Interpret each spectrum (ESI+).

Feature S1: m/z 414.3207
strong (>30%): 271.1547 [C14H23O5+] 397.2952 [C23H41O5+]
medium (5-30%): 88.1133 121.0637 [C8H9O+] 133.0662 165.0922 [C10H13O2+] 209.1175 [C12H17O3+] 247.2016 263.1256 397.2026
Which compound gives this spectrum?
Composition C23H44NO5+; not identified further. RT = 1.5 min

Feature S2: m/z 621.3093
strong (>30%): 621.3112 [precursor]
medium (5-30%): 279.1149 335.1779 453.1235 [C21H27O7P2+] 509.1866 [C25H35O7P2+] 565.2493 [C29H43O7P2+]
weak (<5%): 215.1424 [C15H19O+] 223.0519 [C11H12O3P+] 271.2056 [C19H27O+] 433.1570 [C19H31O7P2+]
Which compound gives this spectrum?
Likely formula C33H50O7P2 ([M+H]+, ion C33H51O7P2+). Class: Benzene and substituted derivatives. RT = 4.8 min.
Candidates for C33H50O7P2 [M+H]+, with the chance of each: CC(C)(C)c1ccc(OP2OCC3(CO2)COP(=O)(Oc2ccc(C(C)(C)C)cc2C(C)(C)C)OC3)c(C(C)(C)C)c1: 0.30; CC(C)(C)c1ccc(OP2(=O)OCC3(CO2)COP(=O)(c2ccc(C(C)(C)C)cc2C(C)(C)C)OC3)c(C(C)(C)C)c1 (in silico): 0.04; none of these: 0.66

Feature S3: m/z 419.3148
strong (>30%): 149.0232 [C8H5O3+] 419.3172 [precursor]
medium (5-30%): 57.0744 71.0882 85.1029 127.1491 [C9H19+] 275.1664 [C17H23O3+] 293.1758 [C17H25O4+]
weak (<5%): 167.0328
What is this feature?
Composition C26H43O4+; not identified further. Class: Benzene and substituted derivatives. RT = 4.8 min

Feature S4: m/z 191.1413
strong (>30%): 173.1322 [C13H17+] 191.1445 [precursor]
medium (5-30%): 67.0577 79.0548 [C6H7+] 91.0546 [C7H7+] 105.0707 [C8H9+] 117.0709 [C9H9+] 131.0872 145.1003 [C11H13+] 147.1180 [C11H15+]
Which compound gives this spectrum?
Composition C13H19O+; not identified further. RT = 3.3 min

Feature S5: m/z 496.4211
strong (>30%): 283.1744 [C12H27O7+] 496.4207 [precursor]
medium (5-30%): 89.0609 133.0855 177.1119 479.3945 [C26H55O7+]
weak (<5%): 195.1213 239.1487
Annotation?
Likely formula C26H54O7 ([M+NH4]+, ion C26H58NO7+). Class: Organooxygen compounds. RT = 2.5 min.
Candidates for C26H54O7 [M+NH4]+, with the chance of each: 3,6,9,12,15,18-Hexaoxadotriacontan-1-ol, CCCCCCCCCCCCCCOCCOCCOCCOCCOCCOCCO: 0.30; CCCCCCCCCCCCC(C)OCCOCCOCCOCCOCCOCCO (in silico): 0.07; none of these: 0.63

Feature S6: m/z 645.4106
strong (>30%): 460.2818 [C27H40O6+•] 645.4099 [precursor]
medium (5-30%): 59.0637 133.0858 177.1110 459.2790
weak (<5%): 89.0616 134.0897 178.1153 628.4655
Identity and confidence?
Composition C36H57N2O8+; not identified further. Another ion of the same compound would help confirm this. RT = 1.4 min

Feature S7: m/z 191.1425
strong (>30%): 173.1316 [C13H17+] 191.1428 [precursor]
medium (5-30%): 79.0560 81.0702 [C6H9+] 91.0555 [C7H7+] 93.0706 [C7H9+] 131.0861 [C10H11+] 147.1177 [C11H15+]
weak (<5%): 119.0847 [C9H11+] 145.1019 [C11H13+]
What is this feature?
Composition C13H19O+; not identified further. RT = 2.9 min

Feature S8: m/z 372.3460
strong (>30%): 283.2635 [C18H35O2+] 372.3462 [precursor]
medium (5-30%): 133.0651 205.1228 355.1910
weak (<5%): 337.3103 [C22H41O2+] 355.1087 355.3161
What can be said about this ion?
Composition C22H46NO3+; not identified further. RT = 1.7 min.
Candidates for C22H46NO3 [M]+, with the chance of each: 2-hexadecanoyloxyethyl-(2-hydroxyethyl)-dimethylazanium, CCCCCCCCCCCCCCCC(=O)OCC[N+](C)(C)CCO: 0.30; none of these: 0.70

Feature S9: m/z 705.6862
strong (>30%): 350.3414 [C23H44NO+] 687.6750 [C45H87N2O2+]
medium (5-30%): 338.3401 [C22H44NO+] 368.3537 [C23H46NO2+] 705.6842 [precursor]
Best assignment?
Best formula C45H88N2O3 as [M+H]+; not identified further. RT = 4.4 min

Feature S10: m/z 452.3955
strong (>30%): 239.1490 [C10H23O6+] 435.3680 [C24H51O6+] 452.3939 [precursor]
medium (5-30%): 89.0610 133.0859 177.1113
weak (<5%): 195.1222
What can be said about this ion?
Likely formula C24H50O6 ([M+NH4]+, ion C24H54NO6+). Class: Organooxygen compounds. RT = 2.5 min.
Candidates for C24H50O6 [M+NH4]+, with the chance of each: CCCCCCCCCCCCCCOCCOCCOCCOCCOCCO: 0.43; CCCCCCCCCCCCC(C)OCCOCCOCCOCCOCCO (in silico): 0.05; none of these: 0.52

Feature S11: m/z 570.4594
strong (>30%): 371.2265 [C16H35O9+] 570.4545 [precursor]
medium (5-30%): 89.0607 [C4H9O2+] 133.0857 [C6H13O3+] 177.1112 [C8H17O4+] 553.4260
weak (<5%): 221.1377 [C10H21O5+] 283.1743 [C12H27O7+] 327.1995 [C14H31O8+] 512.3596
Which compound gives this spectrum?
Likely formula C29H60O9 ([M+NH4]+, ion C29H64NO9+). Class: Organooxygen compounds. RT = 1.8 min.
Candidates for C29H60O9 [M+NH4]+, with the chance of each: CCCCCCCCCCCC(C)OCCOCCOCCOCCOCCOCCOCCOCCO: 0.23; CCCCCCCCCCCCCOCCOCCOCCOCCOCCOCCOCCOCCO: 0.06; CCCCCCC(CCCCCC)OCCOCCOCCOCCOCCOCCOCCOCCO (in silico): 0.03; none of these: 0.68

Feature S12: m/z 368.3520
strong (>30%): 350.3402 [C23H44NO+]
medium (5-30%): 368.3510 [precursor]
weak (<5%): 321.3132 [C22H41O+]
Which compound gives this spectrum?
Likely formula C23H45NO2 ([M+H]+, ion C23H46NO2+). RT = 4.4 min.
Candidates for C23H45NO2 [M+H]+, with the chance of each: CCCCCCCCCCCCCCCCCCNC(=O)CCC(C)=O (in silico): 0.10; N-(3-hydroxypropyl)-3,7,11,15-tetramethylhexadec-2-enamide, CC(=CC(=O)NCCCO)CCCC(C)CCCC(C)CCCC(C)C: 0.04; none of these: 0.86

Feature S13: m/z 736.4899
strong (>30%): 595.4714 [C39H63O4+] 736.4993 [precursor]
medium (5-30%): 547.4724 [C35H63O4+]
weak (<5%): 184.0689 553.4807 [C34H65O5+] 677.4600 678.5211 730.5493
What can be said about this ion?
Level 4: C41H71NO8P+. RT = 5.6 min

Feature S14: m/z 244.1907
strong (>30%): 163.1472 [C12H19+] 173.1321 [C13H17+] 226.1795 [C13H24NO2+] 227.1634 [C13H23O3+] 244.1903 [precursor]
medium (5-30%): 81.0707 [C6H9+] 131.0845 [C10H11+] 181.1573 208.1706 [C13H22NO+] 209.1534 [C13H21O2+]
What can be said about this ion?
Composition C13H26NO3+; not identified further. RT = 2.9 min

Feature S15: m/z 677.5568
strong (>30%): 677.5587 [precursor]
medium (5-30%): 184.0734 [C5H15NO4P+]
weak (<5%): 125.0001
Annotation?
sphingomyelin; SM 32:0;O2; C37H77N2O6P; [M+H]+. RT = 5.4 min

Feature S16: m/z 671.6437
strong (>30%): 319.3002 [C22H39O+] 336.3265 [C22H42NO+] 671.6417 [precursor]
medium (5-30%): 301.2886 [C22H37+]
What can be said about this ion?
Composition C44H83N2O2+; not identified further. RT = 3.8 min

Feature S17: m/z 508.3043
strong (>30%): 367.2836 [C22H39O4+] 508.3028 [precursor]
medium (5-30%): 435.1712 491.2399
weak (<5%): 229.0007 491.2870
Best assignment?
Composition C24H47NO8P+; not identified further. Class: Glycerophospholipids. RT = 1.9 min

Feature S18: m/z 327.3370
strong (>30%): 310.3095 [C20H40NO+]
medium (5-30%): 69.0724 83.0869 135.1161 [C10H15+] 275.2730 293.2837 327.3361 [precursor]
weak (<5%): 97.1023 [C7H13+] 121.1010 [C9H13+] 149.1322 [C11H17+]
What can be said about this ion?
Likely formula C20H42N2O ([M+H]+, ion C20H43N2O+). RT = 3.5 min

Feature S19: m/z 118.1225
strong (>30%): 86.0974 [C5H12N+] 118.1227 [precursor]
medium (5-30%): 58.0682 72.0840 100.1118 [C6H14N+] 101.1206
weak (<5%): 59.0732 74.0613 [C3H8NO+]
What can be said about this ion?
Composition C6H16NO+; not identified further. RT = 5.0 min

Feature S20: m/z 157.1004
strong (>30%): 141.0688 [C11H9+] 142.0779 [C11H10+•] 157.1012 [precursor]
medium (5-30%): 115.0551 [C9H7+] 129.0719 139.0751
weak (<5%): 128.0627 141.1055
Which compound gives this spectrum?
Composition C12H13+; not identified further. RT = 1.5 min

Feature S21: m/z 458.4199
strong (>30%): 458.4206 [precursor]
medium (5-30%): 174.1489 [C9H20NO2+] 325.3108 [C21H41O2+]
weak (<5%): 98.0968 [C6H12N+] 156.1384 [C9H18NO+] 440.4124 [C27H54NO3+]
Best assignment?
Likely formula C27H55NO4 ([M+H]+, ion C27H56NO4+). Class: Fatty Acyls. RT = 4.9 min.
Candidates for C27H55NO4 [M+H]+, with the chance of each: CCCCCCCCCCCCCCCCCC(=O)OC(C)CN(CC(C)O)CC(C)O (in silico): 0.10; none of these: 0.90

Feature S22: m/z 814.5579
strong (>30%): 337.2740 [C21H37O3+] 339.2891 [C21H39O3+] 361.2747 [C23H37O3+] 363.2890 [C23H39O3+] 598.4901 797.5255 814.5539 [precursor]
medium (5-30%): 682.5609 [C40H76NO7+] 779.5199 [C44H76O9P+] 780.5350 [C44H77O9P+•]
What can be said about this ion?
Likely formula C44H77O10P ([M+NH4]+, ion C44H81NO10P+). Class: Glycerophospholipids. RT = 5.1 min

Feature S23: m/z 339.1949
strong (>30%): 133.0646 [C9H9O+] 189.1272 [C13H17O+]
medium (5-30%): 339.1958 [precursor]
What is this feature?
Composition C22H27O3+; not identified further. RT = 1.5 min

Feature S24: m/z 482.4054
strong (>30%): 283.1752 [C12H27O7+] 465.3788 [C25H53O7+] 482.4038 [precursor]
medium (5-30%): 89.0615 133.0864 177.1122
weak (<5%): 195.1230 239.1488 [C10H23O6+]
Annotation?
Likely formula C25H52O7 ([M+NH4]+, ion C25H56NO7+). Class: Organooxygen compounds. RT = 2.0 min.
Candidates for C25H52O7 [M+NH4]+, with the chance of each: CCCCCCCCCCCCCOCCOCCOCCOCCOCCOCCO: 0.22; CCCCCCCCCCCC(C)OCCOCCOCCOCCOCCOCCO (in silico): 0.10; none of these: 0.68

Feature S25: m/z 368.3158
strong (>30%): 228.1957 [C13H26NO2+] 368.3153 [precursor]
medium (5-30%): 175.1459 193.1570 211.1680 [C13H23O2+] 350.3055 [C22H40NO2+]
weak (<5%): 81.0710 [C6H9+] 95.0858 [C7H11+] 123.1163 [C9H15+] 333.2842
Best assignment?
Composition C22H42NO3+; not identified further. RT = 3.0 min

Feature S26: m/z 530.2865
strong (>30%): 389.2679 [C24H37O4+] 530.2843 [precursor]
weak (<5%): 103.0408 119.0862 203.1790 314.2781 470.1444 485.2943 513.3137
What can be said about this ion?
Composition C26H45NO8P+; not identified further. Class: Glycerophospholipids. RT = 1.4 min

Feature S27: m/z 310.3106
strong (>30%): 310.3101 [precursor]
medium (5-30%): 69.0723 83.0871 95.0871 97.1023 [C7H13+] 121.1013 [C9H13+] 135.1163 [C10H15+] 149.1328 [C11H17+] 275.2734 [C20H35+] 293.2844 [C20H37O+]
Annotation?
Composition C20H40NO+; not identified further. Class: Fatty Acyls. RT = 3.5 min

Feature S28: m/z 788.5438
strong (>30%): 337.2738 [C21H37O3+] 771.5154 [C42H76O10P+] 788.5423 [precursor]
medium (5-30%): 311.2574 [C19H35O3+] 335.2574 [C21H35O3+] 339.2895 [C21H39O3+] 363.2892 [C23H39O3+] 735.4917 [C42H72O8P+] 753.5077 [C42H74O9P+]
weak (<5%): 599.4991
Which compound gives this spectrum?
Likely formula C42H75O10P ([M+NH4]+, ion C42H79NO10P+). Class: Glycerophospholipids. RT = 4.9 min

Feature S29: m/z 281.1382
strong (>30%): 133.0656 [C9H9O+] 135.0810 [C9H11O+] 281.1401 [precursor]
medium (5-30%): 69.0369 91.0570 105.0722 107.0866 [C8H11+] 119.0864 [C9H11+] 129.0543 [C6H9O3+] 147.0668
Which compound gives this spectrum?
Composition C15H21O5+; not identified further. RT = 0.7 min

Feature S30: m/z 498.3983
strong (>30%): 498.3984 [precursor]
medium (5-30%): 133.0861 [C6H13O3+] 177.1115 [C8H17O4+] 184.0738 [C9H12O4+•] 327.1974 481.3725 [C25H53O8+]
weak (<5%): 89.0602 [C4H9O2+] 283.1706 438.1761 481.2595
What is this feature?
Likely formula C25H52O8 ([M+NH4]+, ion C25H56NO8+). Class: Organooxygen compounds. RT = 1.4 min.
Candidates for C25H52O8 [M+NH4]+, with the chance of each: CCCCCCCCCCCOCCOCCOCCOCCOCCOCCOCCO: 0.30; CCCCCCCCCC(C)OCCOCCOCCOCCOCCOCCOCCO (in silico): 0.06; none of these: 0.64

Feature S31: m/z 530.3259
strong (>30%): 389.3054 [C25H41O3+] 530.3231 [precursor]
medium (5-30%): 341.3027 [C21H41O3+] 512.3143 [C27H47NO6P+]
weak (<5%): 358.3124 367.2871 473.1159 474.1272 474.1462
What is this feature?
Fragments are those of a lysophosphatidylethanolamine. Mass fits LPE 22:4, C27H48NO7P, as [M+H]+. RT = 1.8 min

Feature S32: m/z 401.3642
strong (>30%): 109.1021 [C8H13+] 365.3409 [C24H45O2+] 383.3498 [C24H47O3+]
medium (5-30%): 67.0570 127.1124 [C8H15O+] 239.2361 [C16H31O+]
Best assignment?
Likely formula C24H48O4 ([M+H]+, ion C24H49O4+). Class: Fatty Acyls. RT = 3.6 min

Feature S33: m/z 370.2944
strong (>30%): 157.1005 [C12H13+] 203.1431 [C14H19O+] 227.1288 [C12H19O4+] 370.2963 [precursor]
medium (5-30%): 121.0650 [C8H9O+] 142.0769 [C11H10+•] 165.0910 [C10H13O2+] 203.1086 353.1858 353.2698 [C21H37O4+]
What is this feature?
Best ion formula, uncertain: C21H40NO4+. RT = 1.6 min

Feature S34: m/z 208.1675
strong (>30%): 173.1330 [C13H17+] 191.1428 [C13H19O+] 208.1693 [precursor]
medium (5-30%): 81.0717 95.0865 [C7H11+] 107.0862 [C8H11+] 124.0835 131.0847 [C10H11+] 149.1317 [C11H17+] 190.1599 [C13H20N+]
Best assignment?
Composition C13H22NO+; not identified further. RT = 3.3 min

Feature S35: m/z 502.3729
strong (>30%): 485.2912 485.3449 [C27H49O7+] 502.3717 [precursor]
medium (5-30%): 88.1130 119.0859 [C9H11+] 189.1623 291.2320 359.2072 [C18H31O7+]
weak (<5%): 165.0903 [C10H13O2+] 361.2735
Which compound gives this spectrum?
Composition C27H52NO7+; not identified further. RT = 1.4 min

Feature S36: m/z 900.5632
strong (>30%): 623.5029 900.5665 [precursor]
medium (5-30%): 883.5262
weak (<5%): 726.5065 [C40H73NO8P+]
What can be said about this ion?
phosphatidylinositol; PI 38:6; C47H79O13P; [M+NH4]+. RT = 5.3 min

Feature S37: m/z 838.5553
strong (>30%): 337.2744 [C21H37O3+] 361.2733 [C23H37O3+] 363.2902 [C23H39O3+] 387.2902 [C25H39O3+] 803.5176 [C46H76O9P+] 821.5321 [C46H78O10P+] 838.5594 [precursor]
medium (5-30%): 561.4916 622.4925 649.5165
Best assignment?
Composition C46H81NO10P+; not identified further. Class: Glycerophospholipids. RT = 4.9 min

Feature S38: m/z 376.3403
strong (>30%): 341.3049 [C21H41O3+] 359.3152 [C21H43O4+] 376.3405 [precursor]
medium (5-30%): 133.0854 267.2688 [C18H35O+] 316.3203 [C19H42NO2+]
weak (<5%): 57.0725 71.0878 183.2105 285.2790 [C18H37O2+]
Identity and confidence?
Composition C21H46NO4+; not identified further. Class: Glycerolipids. RT = 3.5 min

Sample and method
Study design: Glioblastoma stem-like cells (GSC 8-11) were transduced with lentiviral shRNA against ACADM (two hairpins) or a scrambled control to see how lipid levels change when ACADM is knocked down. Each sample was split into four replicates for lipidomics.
This injection: run type: pooled QC
Title: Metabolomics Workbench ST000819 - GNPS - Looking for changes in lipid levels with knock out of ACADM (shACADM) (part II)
